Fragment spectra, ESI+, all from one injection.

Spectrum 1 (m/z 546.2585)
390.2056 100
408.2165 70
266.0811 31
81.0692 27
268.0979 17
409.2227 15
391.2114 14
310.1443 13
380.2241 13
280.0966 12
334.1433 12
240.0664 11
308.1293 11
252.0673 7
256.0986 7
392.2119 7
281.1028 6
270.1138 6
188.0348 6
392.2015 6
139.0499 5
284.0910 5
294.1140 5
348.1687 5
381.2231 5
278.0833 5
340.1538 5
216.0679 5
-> Not annotated. RT = 7.3 min

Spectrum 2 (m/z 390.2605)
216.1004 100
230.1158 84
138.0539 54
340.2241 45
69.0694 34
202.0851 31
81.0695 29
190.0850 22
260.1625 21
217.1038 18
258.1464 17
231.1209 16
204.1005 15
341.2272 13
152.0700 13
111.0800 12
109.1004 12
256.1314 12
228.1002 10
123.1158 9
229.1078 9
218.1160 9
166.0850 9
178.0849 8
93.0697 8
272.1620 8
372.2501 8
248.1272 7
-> C23H36NO4+; most likely C23H35NO4 as [M+H]+. No structure assigned. Estimated probability 0.97. RT = 9.0 min.
Fragment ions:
69.0694: C5H9+
81.0695: C6H9+
93.0697: C7H9+
109.1004: C8H13+
111.0800: C7H11O+
138.0539: C7H8NO2+
152.0700: C8H10NO2+
166.0850: C9H12NO2+
178.0849: C10H12NO2+
190.0850: C11H12NO2+
202.0851: C12H12NO2+
204.1005: C12H14NO2+
216.1004: C13H14NO2+
218.1160: C13H16NO2+
230.1158: C14H16NO2+
248.1272: C14H18NO3+
258.1464: C16H20NO2+
260.1625: C16H22NO2+
272.1620: C17H22NO2+
340.2241: C22H30NO2+
372.2501: C23H34NO3+

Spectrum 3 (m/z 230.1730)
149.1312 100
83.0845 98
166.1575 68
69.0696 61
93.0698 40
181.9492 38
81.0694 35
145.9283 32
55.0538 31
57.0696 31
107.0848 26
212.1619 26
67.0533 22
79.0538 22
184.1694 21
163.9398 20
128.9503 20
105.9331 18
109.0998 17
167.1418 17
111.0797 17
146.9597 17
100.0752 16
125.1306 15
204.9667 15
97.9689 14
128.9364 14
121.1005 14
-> Ion formula probably C12H24NO3+. Estimated probability 0.86. RT = 6.7 min.
Fragment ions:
55.0538: C4H7+
57.0696: C4H9+
67.0533: C5H7+
69.0696: C5H9+
79.0538: C6H7+
81.0694: C6H9+
83.0845: C6H11+
93.0698: C7H9+
100.0752: C5H10NO+
107.0848: C8H11+
109.0998: C8H13+
111.0797: C7H11O+
121.1005: C9H13+
149.1312: C11H17+
166.1575: C11H20N+
167.1418: C11H19O+
184.1694: C11H22NO+

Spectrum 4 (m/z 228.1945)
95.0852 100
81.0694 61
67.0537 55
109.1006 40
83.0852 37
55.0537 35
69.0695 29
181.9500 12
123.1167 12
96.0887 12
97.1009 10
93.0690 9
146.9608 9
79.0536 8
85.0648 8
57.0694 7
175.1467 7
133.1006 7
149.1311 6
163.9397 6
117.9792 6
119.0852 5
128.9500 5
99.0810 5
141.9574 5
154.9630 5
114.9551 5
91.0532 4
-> Composition C13H26NO2+; not identified further. Estimated probability 1.00. RT = 7.6 min.
Fragment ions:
55.0537: C4H7+
57.0694: C4H9+
67.0537: C5H7+
69.0695: C5H9+
79.0536: C6H7+
81.0694: C6H9+
83.0852: C6H11+
85.0648: C5H9O+
91.0532: C7H7+
93.0690: C7H9+
95.0852: C7H11+
97.1009: C7H13+
109.1006: C8H13+
119.0852: C9H11+
133.1006: C10H13+
149.1311: C11H17+
175.1467: C13H19+

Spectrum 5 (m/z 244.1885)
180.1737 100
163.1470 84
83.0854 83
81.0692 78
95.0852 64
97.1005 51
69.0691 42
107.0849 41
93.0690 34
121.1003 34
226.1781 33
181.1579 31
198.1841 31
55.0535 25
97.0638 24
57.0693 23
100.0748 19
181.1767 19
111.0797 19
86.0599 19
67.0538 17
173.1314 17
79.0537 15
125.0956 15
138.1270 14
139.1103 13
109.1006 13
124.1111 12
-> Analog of Brassylic acid (O=C(O)CCCCCCCCCCCC(=O)O); mass difference -0.9840, +HN -O. Formula C13H25NO3, [M+H]+. Suggests O replaced by NH (such as acid to amide). The formula is firmer than the structure. RT = 7.1 min.
Fragment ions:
55.0535: C4H7+
57.0693: C4H9+
67.0538: C5H7+
69.0691: C5H9+
79.0537: C6H7+
81.0692: C6H9+
83.0854: C6H11+
93.0690: C7H9+
95.0852: C7H11+
97.0638: C6H9O+
97.1005: C7H13+
100.0748: C5H10NO+
107.0849: C8H11+
109.1006: C8H13+
111.0797: C7H11O+
121.1003: C9H13+
124.1111: C8H14N+
125.0956: C8H13O+
138.1270: C9H16N+
139.1103: C9H15O+
163.1470: C12H19+
173.1314: C13H17+
180.1737: C12H22N+
181.1579: C12H21O+
198.1841: C12H24NO+
226.1781: C13H24NO2+

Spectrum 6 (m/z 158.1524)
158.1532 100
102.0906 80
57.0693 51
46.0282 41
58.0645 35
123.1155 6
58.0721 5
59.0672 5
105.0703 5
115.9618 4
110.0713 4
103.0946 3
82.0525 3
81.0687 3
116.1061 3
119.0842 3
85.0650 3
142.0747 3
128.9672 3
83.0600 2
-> C9H20NO+; most likely C9H19NO as [M+H]+. No structure assigned. Estimated probability 0.95. RT = 7.6 min.
Fragment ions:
46.0282: CH4NO+
57.0693: C4H9+
58.0645: C3H8N+
102.0906: C5H12NO+
158.1532: precursor

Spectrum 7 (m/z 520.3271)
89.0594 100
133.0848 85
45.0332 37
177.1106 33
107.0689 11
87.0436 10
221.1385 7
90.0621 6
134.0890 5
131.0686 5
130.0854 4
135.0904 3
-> C22H46O12, seen as [M+NH4]+; assigned to undecaethylene glycol, OCCOCCOCCOCCOCCOCCOCCOCCOCCOCCOCCO. Class: Organooxygen compounds. Estimated probability 0.93. RT = 5.6 min.
Chance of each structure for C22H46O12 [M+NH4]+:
0.93 undecaethylene glycol, OCCOCCOCCOCCOCCOCCOCCOCCOCCOCCOCCO
0.07 none of these
Fragment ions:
45.0332: C2H5O+
87.0436: C4H7O2+
89.0594: C4H9O2+ (piece *CCOCCO)
107.0689: C4H11O3+ (piece *OCCOCCO)
133.0848: C6H13O3+ (piece *CCOCCOCCO)
177.1106: C8H17O4+ (piece *CCOCCOCCOCCO)

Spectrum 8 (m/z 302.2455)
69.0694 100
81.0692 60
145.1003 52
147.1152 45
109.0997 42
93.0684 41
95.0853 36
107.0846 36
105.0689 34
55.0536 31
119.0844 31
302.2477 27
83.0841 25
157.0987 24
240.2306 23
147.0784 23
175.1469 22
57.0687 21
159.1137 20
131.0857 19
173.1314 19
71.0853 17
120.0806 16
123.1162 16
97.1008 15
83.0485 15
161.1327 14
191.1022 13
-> Composition C20H32NO+; not identified further. Estimated probability 0.99. RT = 7.3 min.
Fragment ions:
55.0536: C4H7+
57.0687: C4H9+
69.0694: C5H9+
71.0853: C5H11+
81.0692: C6H9+
83.0485: C5H7O+
93.0684: C7H9+
95.0853: C7H11+
97.1008: C7H13+
105.0689: C8H9+
107.0846: C8H11+
109.0997: C8H13+
119.0844: C9H11+
120.0806: C8H10N+
131.0857: C10H11+
145.1003: C11H13+
147.1152: C11H15+
173.1314: C13H17+
175.1469: C13H19+
302.2477: precursor

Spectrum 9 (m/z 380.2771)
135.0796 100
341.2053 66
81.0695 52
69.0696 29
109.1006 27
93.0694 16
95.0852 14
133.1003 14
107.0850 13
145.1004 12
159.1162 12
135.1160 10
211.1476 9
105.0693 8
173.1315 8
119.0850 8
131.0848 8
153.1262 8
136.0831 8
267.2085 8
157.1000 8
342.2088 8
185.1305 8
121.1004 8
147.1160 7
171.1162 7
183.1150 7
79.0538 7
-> C22H38NO4+; most likely C22H34O4 as [M+NH4]+. No structure assigned. Estimated probability 0.98. RT = 9.2 min.
Fragment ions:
69.0696: C5H9+
79.0538: C6H7+
81.0695: C6H9+
93.0694: C7H9+
95.0852: C7H11+
105.0693: C8H9+
107.0850: C8H11+
109.1006: C8H13+
119.0850: C9H11+
121.1004: C9H13+
131.0848: C10H11+
133.1003: C10H13+
135.0796: C9H11O+
135.1160: C10H15+
145.1004: C11H13+
147.1160: C11H15+
153.1262: C10H17O+
157.1000: C12H13+
159.1162: C12H15+
171.1162: C13H15+
173.1315: C13H17+
183.1150: C14H15+
185.1305: C14H17+
267.2085: C20H27+

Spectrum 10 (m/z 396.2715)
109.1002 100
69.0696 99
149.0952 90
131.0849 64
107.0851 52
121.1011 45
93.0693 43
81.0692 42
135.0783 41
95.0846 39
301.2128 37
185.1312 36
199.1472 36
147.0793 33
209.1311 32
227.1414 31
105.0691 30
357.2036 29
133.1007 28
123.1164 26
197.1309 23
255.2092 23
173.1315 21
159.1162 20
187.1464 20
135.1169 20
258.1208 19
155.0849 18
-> C22H38NO5+; most likely C22H34O5 as [M+NH4]+. No structure assigned. Estimated probability 0.93. RT = 7.8 min.
Fragment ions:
69.0696: C5H9+
81.0692: C6H9+
93.0693: C7H9+
95.0846: C7H11+
105.0691: C8H9+
107.0851: C8H11+
109.1002: C8H13+
121.1011: C9H13+
131.0849: C10H11+
133.1007: C10H13+
135.1169: C10H15+
147.0793: C10H11O+
149.0952: C10H13O+
155.0849: C12H11+
159.1162: C12H15+
173.1315: C13H17+
185.1312: C14H17+
187.1464: C14H19+
197.1309: C15H17+
199.1472: C15H19+
209.1311: C16H17+
255.2092: C19H27+

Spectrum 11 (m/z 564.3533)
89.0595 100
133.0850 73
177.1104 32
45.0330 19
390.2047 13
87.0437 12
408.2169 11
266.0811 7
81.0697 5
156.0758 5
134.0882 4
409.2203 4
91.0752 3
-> C24H50O13, seen as [M+NH4]+; assigned to dodecaethylene glycol, OCCOCCOCCOCCOCCOCCOCCOCCOCCOCCOCCOCCO. Class: Organooxygen compounds. Estimated probability 0.92. RT = 5.7 min.
Chance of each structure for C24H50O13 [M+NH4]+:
0.92 dodecaethylene glycol, OCCOCCOCCOCCOCCOCCOCCOCCOCCOCCOCCOCCO
0.08 none of these
Fragment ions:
45.0330: C2H5O+
81.0697: C6H9+
87.0437: C4H7O2+
89.0595: C4H9O2+ (piece *CCOCCO)
133.0850: C6H13O3+ (piece *CCOCCOCCO)
177.1104: C8H17O4+ (piece *CCOCCOCCOCCO)

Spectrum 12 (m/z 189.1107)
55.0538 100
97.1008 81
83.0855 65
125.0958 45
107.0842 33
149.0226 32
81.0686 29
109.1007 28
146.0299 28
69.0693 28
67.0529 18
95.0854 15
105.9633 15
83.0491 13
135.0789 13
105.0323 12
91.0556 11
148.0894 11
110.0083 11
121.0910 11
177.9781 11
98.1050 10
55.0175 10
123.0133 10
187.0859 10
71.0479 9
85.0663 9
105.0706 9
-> Composition C9H17O4+; not identified further. Estimated probability 1.00. RT = 6.0 min.
Chance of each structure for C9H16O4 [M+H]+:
0.10 Azelaic acid, O=C(O)CCCCCCCC(=O)O
0.90 none of these
Fragment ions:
55.0175: C3H3O+
55.0538: C4H7+
67.0529: C5H7+
69.0693: C5H9+
71.0479: C4H7O+
81.0686: C6H9+
83.0491: C5H7O+
83.0855: C6H11+
95.0854: C7H11+
97.1008: C7H13+
105.0323: C7H5O+
107.0842: C8H11+
109.1007: C8H13+
125.0958: C8H13O+
135.0789: C9H11O+

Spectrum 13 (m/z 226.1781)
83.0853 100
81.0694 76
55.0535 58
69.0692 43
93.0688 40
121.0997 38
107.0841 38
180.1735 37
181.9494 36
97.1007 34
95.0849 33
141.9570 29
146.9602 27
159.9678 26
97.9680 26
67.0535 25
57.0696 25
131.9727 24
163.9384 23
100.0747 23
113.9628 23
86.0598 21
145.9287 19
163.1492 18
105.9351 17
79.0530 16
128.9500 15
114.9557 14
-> Composition C13H24NO2+; not identified further. Estimated probability 1.00. RT = 7.1 min.
Fragment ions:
55.0535: C4H7+
57.0696: C4H9+
67.0535: C5H7+
69.0692: C5H9+
79.0530: C6H7+
81.0694: C6H9+
83.0853: C6H11+
86.0598: C4H8NO+
93.0688: C7H9+
95.0849: C7H11+
97.1007: C7H13+
100.0747: C5H10NO+
107.0841: C8H11+
121.0997: C9H13+
180.1735: C12H22N+

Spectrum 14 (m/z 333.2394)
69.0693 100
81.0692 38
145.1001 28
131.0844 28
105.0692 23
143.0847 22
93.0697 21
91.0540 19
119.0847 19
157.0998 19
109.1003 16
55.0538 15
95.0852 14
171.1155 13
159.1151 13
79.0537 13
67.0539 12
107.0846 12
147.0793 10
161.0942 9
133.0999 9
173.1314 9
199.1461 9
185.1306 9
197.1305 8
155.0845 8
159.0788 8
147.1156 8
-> Composition C21H33O3+; not identified further. Estimated probability 1.00. RT = 8.7 min.
Fragment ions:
55.0538: C4H7+
67.0539: C5H7+
69.0693: C5H9+
79.0537: C6H7+
81.0692: C6H9+
91.0540: C7H7+
93.0697: C7H9+
95.0852: C7H11+
105.0692: C8H9+
107.0846: C8H11+
109.1003: C8H13+
119.0847: C9H11+
131.0844: C10H11+
133.0999: C10H13+
143.0847: C11H11+
145.1001: C11H13+
147.0793: C10H11O+
147.1156: C11H15+
155.0845: C12H11+
157.0998: C12H13+
159.0788: C11H11O+
159.1151: C12H15+
171.1155: C13H15+
173.1314: C13H17+
185.1306: C14H17+
199.1461: C15H19+

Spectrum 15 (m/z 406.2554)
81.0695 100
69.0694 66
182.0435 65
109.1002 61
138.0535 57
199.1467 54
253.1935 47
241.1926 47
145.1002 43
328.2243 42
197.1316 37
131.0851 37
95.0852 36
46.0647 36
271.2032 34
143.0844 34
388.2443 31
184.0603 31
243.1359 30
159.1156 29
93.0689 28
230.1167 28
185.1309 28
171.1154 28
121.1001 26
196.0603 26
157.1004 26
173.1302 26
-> C23H36NO5+; most likely C23H35NO5 as [M+H]+. No structure assigned. Estimated probability 0.76. RT = 9.3 min.
Fragment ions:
46.0647: C2H8N+
69.0694: C5H9+
81.0695: C6H9+
93.0689: C7H9+
95.0852: C7H11+
109.1002: C8H13+
121.1001: C9H13+
131.0851: C10H11+
138.0535: C7H8NO2+
143.0844: C11H11+
145.1002: C11H13+
157.1004: C12H13+
159.1156: C12H15+
171.1154: C13H15+
182.0435: C8H8NO4+
184.0603: C8H10NO4+
185.1309: C14H17+
196.0603: C9H10NO4+
197.1316: C15H17+
199.1467: C15H19+
230.1167: C14H16NO2+
241.1926: C18H25+
243.1359: C16H19O2+
253.1935: C19H25+
271.2032: C19H27O+
328.2243: C21H30NO2+
388.2443: C23H34NO4+

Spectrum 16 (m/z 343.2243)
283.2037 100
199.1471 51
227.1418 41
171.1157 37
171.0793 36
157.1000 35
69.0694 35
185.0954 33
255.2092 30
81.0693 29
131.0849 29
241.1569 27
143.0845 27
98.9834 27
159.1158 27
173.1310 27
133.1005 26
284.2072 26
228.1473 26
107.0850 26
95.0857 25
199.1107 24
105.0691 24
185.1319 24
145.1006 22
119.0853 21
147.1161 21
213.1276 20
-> Composition C22H31O3+; not identified further. Estimated probability 1.00. RT = 8.8 min.
Fragment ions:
69.0694: C5H9+
81.0693: C6H9+
95.0857: C7H11+
105.0691: C8H9+
107.0850: C8H11+
119.0853: C9H11+
131.0849: C10H11+
133.1005: C10H13+
143.0845: C11H11+
145.1006: C11H13+
147.1161: C11H15+
157.1000: C12H13+
159.1158: C12H15+
171.0793: C12H11O+
171.1157: C13H15+
173.1310: C13H17+
185.0954: C13H13O+
185.1319: C14H17+
199.1107: C14H15O+
199.1471: C15H19+
227.1418: C16H19O+
241.1569: C17H21O+
255.2092: C19H27+
283.2037: C20H27O+

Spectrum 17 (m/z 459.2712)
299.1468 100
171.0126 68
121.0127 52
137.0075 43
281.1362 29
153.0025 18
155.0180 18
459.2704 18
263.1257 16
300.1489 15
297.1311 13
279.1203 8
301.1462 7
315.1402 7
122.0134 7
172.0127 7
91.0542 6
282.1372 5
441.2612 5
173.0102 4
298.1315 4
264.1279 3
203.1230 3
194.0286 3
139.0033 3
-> Unassigned. RT = 8.1 min

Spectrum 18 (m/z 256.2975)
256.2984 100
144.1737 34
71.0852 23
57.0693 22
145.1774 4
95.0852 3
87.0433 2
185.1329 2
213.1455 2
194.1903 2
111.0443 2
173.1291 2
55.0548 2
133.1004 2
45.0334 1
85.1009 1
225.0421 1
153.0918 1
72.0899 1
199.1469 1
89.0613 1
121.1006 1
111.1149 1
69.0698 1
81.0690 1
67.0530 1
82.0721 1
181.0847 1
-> Composition C17H38N+; not identified further. Class: Organonitrogen compounds. Estimated probability 1.00. RT = 7.5 min.
Fragment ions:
55.0548: C4H7+
57.0693: C4H9+
71.0852: C5H11+
85.1009: C6H13+
144.1737: C9H22N+
256.2984: precursor

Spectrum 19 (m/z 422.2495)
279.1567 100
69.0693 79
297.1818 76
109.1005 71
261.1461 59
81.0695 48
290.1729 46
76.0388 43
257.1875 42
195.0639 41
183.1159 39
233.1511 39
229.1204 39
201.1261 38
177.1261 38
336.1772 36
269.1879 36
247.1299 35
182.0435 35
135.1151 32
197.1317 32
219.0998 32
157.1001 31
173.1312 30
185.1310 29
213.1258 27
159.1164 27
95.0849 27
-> Composition C23H36NO6+; not identified further. Estimated probability 0.97. RT = 8.6 min.
Fragment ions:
69.0693: C5H9+
76.0388: C2H6NO2+
81.0695: C6H9+
95.0849: C7H11+
109.1005: C8H13+
157.1001: C12H13+
159.1164: C12H15+
173.1312: C13H17+
177.1261: C12H17O+
182.0435: C8H8NO4+
183.1159: C14H15+
185.1310: C14H17+
195.0639: C10H11O4+
197.1317: C15H17+
201.1261: C14H17O+
213.1258: C15H17O+
219.0998: C13H15O3+
229.1204: C15H17O2+
233.1511: C15H21O2+
257.1875: C18H25O+
261.1461: C16H21O3+
269.1879: C19H25O+
279.1567: C16H23O4+
290.1729: C17H24NO3+
297.1818: C20H25O2+
336.1772: C18H26NO5+

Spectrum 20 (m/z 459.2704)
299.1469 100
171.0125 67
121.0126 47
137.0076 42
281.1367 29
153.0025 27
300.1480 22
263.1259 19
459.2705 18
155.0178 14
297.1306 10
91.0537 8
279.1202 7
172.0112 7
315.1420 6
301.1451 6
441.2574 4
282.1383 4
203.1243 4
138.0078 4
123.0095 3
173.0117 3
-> Unassigned. RT = 8.0 min

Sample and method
Listed for the study as a whole: Taonia atomaria, Dictyota dichotoma, Dictyota spiralis, Padina pavonica
Mass spectrometer: HR-LCMS q-Tof
This injection: material: brown alga thallus
Study: 4 seaweed surface and total metabolome Villefranche CMAPO project
Repository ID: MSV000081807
